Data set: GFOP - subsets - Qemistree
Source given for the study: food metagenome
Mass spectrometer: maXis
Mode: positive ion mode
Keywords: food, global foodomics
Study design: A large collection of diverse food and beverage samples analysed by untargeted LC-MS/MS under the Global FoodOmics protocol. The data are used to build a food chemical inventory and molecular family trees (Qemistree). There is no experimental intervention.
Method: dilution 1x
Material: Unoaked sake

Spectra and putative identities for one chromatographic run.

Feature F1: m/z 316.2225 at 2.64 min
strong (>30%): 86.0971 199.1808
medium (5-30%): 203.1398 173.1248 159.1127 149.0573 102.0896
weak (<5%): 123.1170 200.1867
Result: C15H30N3O4+; most likely C15H29N3O4 as [M+H]+. No structure assigned. (p = 0.95).
Annotated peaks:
203.1398 = C9H19N2O3+
199.1808 = C11H23N2O+
159.1127 = C7H15N2O2+
123.1170 = C9H15+
86.0971 = C5H12N+

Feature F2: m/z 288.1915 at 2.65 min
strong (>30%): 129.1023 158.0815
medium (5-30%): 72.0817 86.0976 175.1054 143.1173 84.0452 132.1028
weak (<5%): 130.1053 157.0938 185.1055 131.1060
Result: C13H26N3O4+; most likely C13H25N3O4 as [M+H]+. No structure assigned. Likely class: Carboxylic acids and derivatives. (p = 0.99).
Annotated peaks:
158.0815 = C7H12NO3+
143.1173 = C7H15N2O+
132.1028 = C6H14NO2+
129.1023 = C6H13N2O+
84.0452 = C4H6NO+
72.0817 = C4H10N+

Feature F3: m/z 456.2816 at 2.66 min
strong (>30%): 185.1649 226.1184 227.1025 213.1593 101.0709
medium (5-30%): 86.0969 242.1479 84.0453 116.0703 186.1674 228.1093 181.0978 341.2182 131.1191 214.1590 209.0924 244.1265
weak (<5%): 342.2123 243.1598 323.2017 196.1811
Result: C21H38N5O6+; most likely C21H37N5O6 as [M+H]+. No structure assigned. Likely class: Carboxylic acids and derivatives. (p = 1.00).
Annotated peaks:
341.2182 = C16H29N4O4+
244.1265 = C5H18N5O6+
228.1093 = C8H14N5O3+
227.1025 = C10H15N2O4+
226.1184 = C10H16N3O3+
214.1590 = C15H20N+
213.1593 = C11H21N2O2+
209.0924 = C10H13N2O3+
196.1811 = C11H22N3+
185.1649 = C10H21N2O+
181.0978 = C9H13N2O2+
116.0703 = C5H10NO2+
101.0709 = C4H9N2O+
86.0969 = C5H12N+
84.0453 = C4H6NO+

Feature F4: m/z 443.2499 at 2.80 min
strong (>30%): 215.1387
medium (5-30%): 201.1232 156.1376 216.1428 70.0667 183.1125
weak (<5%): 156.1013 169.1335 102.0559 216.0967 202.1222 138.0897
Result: C20H35N4O7+; most likely C20H34N4O7 as [M+H]+. No structure assigned. Likely class: Polypeptides. (p = 0.97).
Annotated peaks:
215.1387 = C10H19N2O3+
201.1232 = C9H17N2O3+
183.1125 = C9H15N2O2+
156.1376 = C9H18NO+
156.1013 = C8H14NO2+
Candidates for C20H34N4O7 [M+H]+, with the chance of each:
0.20 CC(C)C(NC(=O)C1CCCN1C(=O)C(NC(=O)C(N)CCC(=O)O)C(C)C)C(=O)O (in silico)
0.80 something else

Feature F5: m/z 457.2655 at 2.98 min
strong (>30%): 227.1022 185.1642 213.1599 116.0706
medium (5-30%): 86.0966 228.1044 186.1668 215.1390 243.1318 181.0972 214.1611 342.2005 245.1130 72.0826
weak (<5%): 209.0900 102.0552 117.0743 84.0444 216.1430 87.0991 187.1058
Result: C21H37N4O7+; most likely C21H36N4O7 as [M+H]+. No structure assigned. (p = 1.00).
Annotated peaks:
245.1130 = C10H17N2O5+
227.1022 = C10H15N2O4+
215.1390 = C10H19N2O3+
213.1599 = C11H21N2O2+
185.1642 = C10H21N2O+
181.0972 = C9H13N2O2+
116.0706 = C5H10NO2+
102.0552 = C4H8NO2+
86.0966 = C5H12N+
Candidates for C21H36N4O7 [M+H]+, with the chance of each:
0.08 CC(C)CC(NC(=O)C(N)C(C)C)C(=O)NC(CCC(=O)O)C(=O)N1CCCC1C(=O)O (in silico)
0.05 CCC(C)C(NC(=O)C(N)C(C)C)C(=O)NC(CCC(=O)O)C(=O)N1CCCC1C(=O)O (in silico)
0.87 something else

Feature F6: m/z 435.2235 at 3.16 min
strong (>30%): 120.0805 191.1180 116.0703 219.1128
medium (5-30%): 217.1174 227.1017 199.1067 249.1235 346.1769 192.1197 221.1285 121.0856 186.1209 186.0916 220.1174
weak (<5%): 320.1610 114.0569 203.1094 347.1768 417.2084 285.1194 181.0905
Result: C21H31N4O6+; most likely C21H30N4O6 as [M+H]+. No structure assigned. Likely class: Polypeptides. (p = 0.98).
Annotated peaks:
346.1769 = C18H24N3O4+ (C3H7NO2 lost)
320.1610 = C16H22N3O4+
249.1235 = C13H17N2O3+
221.1285 = C12H17N2O2+
219.1128 = C12H15N2O2+
191.1180 = C11H15N2O+
186.0916 = C12H12NO+
120.0805 = C8H10N+
116.0703 = C5H10NO2+
Candidates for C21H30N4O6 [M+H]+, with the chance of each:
0.20 CC(N)C(=O)NC(Cc1ccccc1)C(=O)NC(C(=O)N1CCCC1C(=O)O)C(C)O (in silico)
0.80 something else

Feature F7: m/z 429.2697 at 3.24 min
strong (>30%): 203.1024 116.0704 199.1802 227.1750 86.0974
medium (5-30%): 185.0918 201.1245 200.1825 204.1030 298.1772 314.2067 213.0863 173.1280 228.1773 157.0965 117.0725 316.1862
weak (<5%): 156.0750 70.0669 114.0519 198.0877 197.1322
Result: C20H37N4O6+; most likely C20H36N4O6 as [M+H]+. No structure assigned. Likely class: Polypeptides. (p = 1.00).
Annotated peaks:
316.1862 = C14H26N3O5+
314.2067 = C15H28N3O4+
298.1772 = C14H24N3O4+
227.1750 = C12H23N2O2+
213.0863 = C9H13N2O4+
203.1024 = C8H15N2O4+
201.1245 = C9H17N2O3+
199.1802 = C11H23N2O+
185.0918 = C8H13N2O3+
173.1280 = C8H17N2O2+
157.0965 = C7H13N2O2+
116.0704 = C5H10NO2+
86.0974 = C5H12N+

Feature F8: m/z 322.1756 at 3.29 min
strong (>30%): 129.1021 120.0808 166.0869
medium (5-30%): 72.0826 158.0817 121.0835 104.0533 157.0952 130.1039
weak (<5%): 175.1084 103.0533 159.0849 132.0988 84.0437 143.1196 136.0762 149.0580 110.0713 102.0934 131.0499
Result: C16H24N3O4+; most likely C16H23N3O4 as [M+H]+. No structure assigned. (p = 0.95).
Annotated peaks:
175.1084 = C7H15N2O3+
166.0869 = C9H12NO2+
158.0817 = C7H12NO3+
136.0762 = C8H10NO+
129.1021 = C6H13N2O+
120.0808 = C8H10N+
84.0437 = C4H6NO+

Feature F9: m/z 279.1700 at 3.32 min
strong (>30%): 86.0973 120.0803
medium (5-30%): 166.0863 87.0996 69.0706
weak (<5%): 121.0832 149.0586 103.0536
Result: [M+H]+ of H-Leu-Phe-OH (C15H22N2O3); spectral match. CC(C)CC(N)C(=O)NC(Cc1ccccc1)C(=O)O Isomers are not excluded. Class: Organic acids and derivatives > Carboxylic acids and derivatives.
Annotated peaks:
166.0863 = C9H12NO2+
120.0803 = C8H10N+
86.0973 = C5H12N+
69.0706 = C5H9+

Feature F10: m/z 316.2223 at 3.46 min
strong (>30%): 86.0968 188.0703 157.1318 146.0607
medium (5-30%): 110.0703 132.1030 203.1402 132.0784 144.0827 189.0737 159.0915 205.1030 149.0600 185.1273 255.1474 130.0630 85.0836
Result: C15H30N3O4+; most likely C15H29N3O4 as [M+H]+. No structure assigned. (p = 0.96).
Annotated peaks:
203.1402 = C9H19N2O3+
159.0915 = C10H11N2+
149.0600 = C9H9O2+
146.0607 = C9H8NO+
132.1030 = C6H14NO2+
86.0968 = C5H12N+
Candidates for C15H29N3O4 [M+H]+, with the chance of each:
0.13 Leu-Ala-Leu, CC(C)CC(N)C(=O)NC(C)C(=O)NC(CC(C)C)C(=O)O
0.04 Leu-Ala-Ile, CCC(C)C(NC(=O)C(C)NC(=O)C(N)CC(C)C)C(=O)O
0.04 Ile-Ala-Leu, CCC(C)C(N)C(=O)NC(C)C(=O)NC(CC(C)C)C(=O)O
0.03 Ile-Ala-Ile, CCC(C)C(N)C(=O)NC(C)C(=O)NC(C(=O)O)C(C)CC
0.76 something else

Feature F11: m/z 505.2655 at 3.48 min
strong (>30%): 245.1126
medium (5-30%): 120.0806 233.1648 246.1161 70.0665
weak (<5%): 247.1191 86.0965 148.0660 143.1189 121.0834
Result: Ion formula C25H37N4O7+; adduct and structure open. Likely class: Polypeptides. (p = 0.98).
Annotated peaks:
245.1126 = C10H17N2O5+
233.1648 = C14H21N2O+
120.0806 = C8H10N+

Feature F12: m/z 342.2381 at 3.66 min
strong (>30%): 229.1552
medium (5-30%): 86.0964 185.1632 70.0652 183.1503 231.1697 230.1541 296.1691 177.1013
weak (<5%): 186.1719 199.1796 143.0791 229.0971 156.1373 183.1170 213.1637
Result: [M+H]+ of C17H31N3O4: diprotin A, CCC(C)C(N)C(=O)N1CCCC1C(=O)NC(C(=O)O)C(C)CC, or an isomer much like it. Likely class: Carboxylic acids and derivatives. (p = 0.94).
Annotated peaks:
231.1697 = C11H23N2O3+
230.1541 = C15H20NO+
229.1552 = C11H21N2O3+
183.1503 = C10H19N2O+
86.0964 = C5H12N+
70.0652 = C4H8N+
Candidates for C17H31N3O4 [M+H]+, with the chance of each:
0.14 diprotin A, CCC(C)C(N)C(=O)N1CCCC1C(=O)NC(C(=O)O)C(C)CC
0.04 Leu-Pro-Ile, CCC(C)C(NC(=O)C1CCCN1C(=O)C(N)CC(C)C)C(=O)O
0.04 Ile-Pro-Leu, CCC(C)C(N)C(=O)N1CCCC1C(=O)NC(CC(C)C)C(=O)O
0.78 something else

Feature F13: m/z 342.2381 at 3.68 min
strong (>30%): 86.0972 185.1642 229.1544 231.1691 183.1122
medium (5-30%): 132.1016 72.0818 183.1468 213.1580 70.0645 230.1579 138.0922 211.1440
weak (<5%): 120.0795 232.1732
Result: C17H32N3O4+; most likely C17H31N3O4 as [M+H]+. No structure assigned. Likely class: Carboxylic acids and derivatives. (p = 0.97).
Annotated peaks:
229.1544 = C11H21N2O3+
211.1440 = C11H19N2O2+
185.1642 = C10H21N2O+
183.1122 = C9H15N2O2+
138.0922 = C8H12NO+
132.1016 = C6H14NO2+
86.0972 = C5H12N+
72.0818 = C4H10N+
70.0645 = C4H8N+

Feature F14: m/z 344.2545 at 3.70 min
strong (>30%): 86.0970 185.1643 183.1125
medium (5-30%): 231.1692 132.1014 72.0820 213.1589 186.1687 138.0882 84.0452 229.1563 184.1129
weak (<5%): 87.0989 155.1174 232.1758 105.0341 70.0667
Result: C17H34N3O4+; most likely C17H33N3O4 as [M+H]+. No structure assigned. Likely class: Polypeptides. (p = 0.98).
Annotated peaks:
185.1643 = C10H21N2O+
183.1125 = C9H15N2O2+
138.0882 = C3H12N3O3+
132.1014 = C6H14NO2+
86.0970 = C5H12N+
84.0452 = C4H6NO+

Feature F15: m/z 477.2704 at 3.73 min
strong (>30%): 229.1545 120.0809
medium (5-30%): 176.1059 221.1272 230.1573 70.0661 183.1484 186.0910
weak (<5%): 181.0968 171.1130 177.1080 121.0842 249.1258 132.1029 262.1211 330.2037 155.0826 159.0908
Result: Ion formula C24H37N4O6+; adduct and structure open. (p = 1.00).
Annotated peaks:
229.1545 = C11H21N2O3+
186.0910 = C12H12NO+
181.0968 = C9H13N2O2+
176.1059 = C9H12N4+•
120.0809 = C8H10N+
70.0661 = C4H8N+

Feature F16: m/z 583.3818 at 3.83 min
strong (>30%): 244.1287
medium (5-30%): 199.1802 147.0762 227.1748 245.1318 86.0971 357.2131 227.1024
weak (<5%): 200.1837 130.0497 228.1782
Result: C28H51N6O7+; most likely C28H50N6O7 as [M+H]+. No structure assigned. Likely class: Polypeptides. (p = 0.99).
Annotated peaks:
357.2131 = C16H29N4O5+
244.1287 = C10H18N3O4+
227.1748 = C12H23N2O2+
227.1024 = C10H15N2O4+
199.1802 = C11H23N2O+
147.0762 = C5H11N2O3+
86.0971 = C5H12N+
Candidates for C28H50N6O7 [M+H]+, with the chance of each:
0.04 CCC(C)C(N)C(=O)NC(C(=O)NC(C(=O)N1CCCC1C(=O)NC(CCC(N)=O)C(=O)O)C(C)CC)C(C)CC (in silico)
0.03 CCC(C)C(NC(=O)C(N)CC(C)C)C(=O)NC(C(=O)N1CCCC1C(=O)NC(CCC(N)=O)C(=O)O)C(C)CC (in silico)
0.03 CC(C)CC(N)C(=O)NC(CC(C)C)C(=O)NC(CC(C)C)C(=O)N1CCCC1C(=O)NC(CCC(N)=O)C(=O)O
0.90 something else

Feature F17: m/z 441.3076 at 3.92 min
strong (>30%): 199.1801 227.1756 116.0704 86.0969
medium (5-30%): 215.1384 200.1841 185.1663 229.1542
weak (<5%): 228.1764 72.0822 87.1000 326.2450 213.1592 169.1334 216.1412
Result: C22H41N4O5+; most likely C22H40N4O5 as [M+H]+. No structure assigned. (p = 0.99).
Annotated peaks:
229.1542 = C11H21N2O3+
227.1756 = C12H23N2O2+
215.1384 = C10H19N2O3+
199.1801 = C11H23N2O+
116.0704 = C5H10NO2+
86.0969 = C5H12N+

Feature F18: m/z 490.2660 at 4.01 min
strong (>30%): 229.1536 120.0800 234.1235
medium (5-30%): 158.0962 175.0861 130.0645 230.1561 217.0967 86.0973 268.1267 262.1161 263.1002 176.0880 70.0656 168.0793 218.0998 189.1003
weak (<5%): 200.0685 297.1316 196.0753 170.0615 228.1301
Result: C24H36N5O6+; most likely C24H35N5O6 as [M+H]+. No structure assigned. (p = 0.95).
Annotated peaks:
234.1235 = C12H16N3O2+
228.1301 = C5H18N5O5+
217.0967 = C12H13N2O2+
196.0753 = C13H10NO+
175.0861 = C10H11N2O+
158.0962 = C11H12N+
130.0645 = C9H8N+
120.0800 = C8H10N+
86.0973 = C5H12N+
70.0656 = C4H8N+
Candidates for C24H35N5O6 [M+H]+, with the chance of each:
0.06 CCC(C)C(NC(=O)C1CCCN1C(=O)C(Cc1ccccc1)NC(=O)C(N)CC(N)=O)C(=O)O (in silico)
0.04 CC(C)CC(NC(=O)C1CCCN1C(=O)C(Cc1ccccc1)NC(=O)C(N)CC(N)=O)C(=O)O (in silico)
0.90 something else

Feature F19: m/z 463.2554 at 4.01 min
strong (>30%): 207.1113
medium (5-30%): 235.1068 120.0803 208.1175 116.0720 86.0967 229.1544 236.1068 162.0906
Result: Ion formula C23H35N4O6+; adduct and structure open. Likely class: Polypeptides. (p = 0.99).
Annotated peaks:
236.1068 = C16H14NO+
229.1544 = C11H21N2O3+
120.0803 = C8H10N+
86.0967 = C5H12N+

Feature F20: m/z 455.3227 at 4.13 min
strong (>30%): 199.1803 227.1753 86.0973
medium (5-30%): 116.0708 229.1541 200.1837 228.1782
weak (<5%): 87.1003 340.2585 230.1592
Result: Ion formula C23H43N4O5+; adduct and structure open. Likely class: Polypeptides. (p = 1.00).
Annotated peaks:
229.1541 = C11H21N2O3+
227.1753 = C12H23N2O2+
199.1803 = C11H23N2O+
116.0708 = C5H10NO2+
86.0973 = C5H12N+

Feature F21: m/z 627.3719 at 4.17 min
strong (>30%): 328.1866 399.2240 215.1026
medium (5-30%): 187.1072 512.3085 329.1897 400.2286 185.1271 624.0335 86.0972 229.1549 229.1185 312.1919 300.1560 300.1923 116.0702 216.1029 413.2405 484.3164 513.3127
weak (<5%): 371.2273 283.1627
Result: C29H51N6O9+; most likely C29H50N6O9 as [M+H]+. No structure assigned. (p = 0.99).
Annotated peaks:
512.3085 = C24H42N5O7+
484.3164 = C28H42N3O4+
413.2405 = C19H33N4O6+
399.2240 = C18H31N4O6+
371.2273 = C16H35O9+
328.1866 = C15H26N3O5+
312.1919 = C15H26N3O4+
300.1923 = C14H26N3O4+
300.1560 = C13H22N3O5+
229.1549 = C11H21N2O3+
229.1185 = C10H17N2O4+
216.1029 = C13H14NO2+
215.1026 = C9H15N2O4+
187.1072 = C8H15N2O3+
116.0702 = C5H10NO2+
86.0972 = C5H12N+

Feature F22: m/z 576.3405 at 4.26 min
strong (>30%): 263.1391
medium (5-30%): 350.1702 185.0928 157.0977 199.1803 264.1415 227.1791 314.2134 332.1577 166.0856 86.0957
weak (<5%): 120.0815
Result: C29H46N5O7+; most likely C29H45N5O7 as [M+H]+. No structure assigned. Likely class: Polypeptides. (p = 0.98).
Annotated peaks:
350.1702 = C17H24N3O5+
332.1577 = C12H22N5O6+
263.1391 = C14H19N2O3+
227.1791 = C17H23+
199.1803 = C11H23N2O+
185.0928 = C8H13N2O3+
166.0856 = C9H12NO2+
157.0977 = C7H13N2O2+
120.0815 = C8H10N+
86.0957 = C5H12N+

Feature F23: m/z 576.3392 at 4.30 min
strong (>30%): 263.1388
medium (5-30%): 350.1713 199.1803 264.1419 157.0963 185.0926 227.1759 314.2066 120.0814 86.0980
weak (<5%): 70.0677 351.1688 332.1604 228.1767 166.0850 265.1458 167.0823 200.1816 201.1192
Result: C29H46N5O7+; most likely C29H45N5O7 as [M+H]+. No structure assigned. Likely class: Polypeptides. (p = 0.98).
Annotated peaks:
350.1713 = C17H24N3O5+
332.1604 = C17H22N3O4+
314.2066 = C15H28N3O4+
263.1388 = C14H19N2O3+
227.1759 = C12H23N2O2+
199.1803 = C11H23N2O+
185.0926 = C8H13N2O3+
120.0814 = C8H10N+

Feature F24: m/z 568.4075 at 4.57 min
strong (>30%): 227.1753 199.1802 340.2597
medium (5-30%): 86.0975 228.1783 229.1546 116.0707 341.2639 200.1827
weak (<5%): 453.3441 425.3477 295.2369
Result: C29H54N5O6+; most likely C29H53N5O6 as [M+H]+. No structure assigned. Likely class: Polypeptides. (p = 0.97).
Annotated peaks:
453.3441 = C24H45N4O4+
340.2597 = C18H34N3O3+
229.1546 = C11H21N2O3+
227.1753 = C12H23N2O2+
199.1802 = C11H23N2O+
116.0707 = C5H10NO2+
86.0975 = C5H12N+
Candidates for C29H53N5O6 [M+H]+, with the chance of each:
0.07 CCC(C)C(N)C(=O)NC(CC(C)C)C(=O)NC(C(=O)NC(C(=O)N1CCCC1C(=O)O)C(C)CC)C(C)CC (in silico)
0.03 CCC(C)C(NC(=O)C(CC(C)C)NC(=O)C(N)CC(C)C)C(=O)NC(CC(C)C)C(=O)N1CCCC1C(=O)O (in silico)
0.90 something else

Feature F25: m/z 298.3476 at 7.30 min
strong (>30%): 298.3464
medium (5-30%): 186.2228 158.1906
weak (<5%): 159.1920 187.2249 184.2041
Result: Ion formula C20H44N+; adduct and structure open. Likely class: Organonitrogen compounds. (p = 1.00).
Annotated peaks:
298.3464 = C20H44N+ (precursor)
186.2228 = C12H28N+
158.1906 = C10H24N+
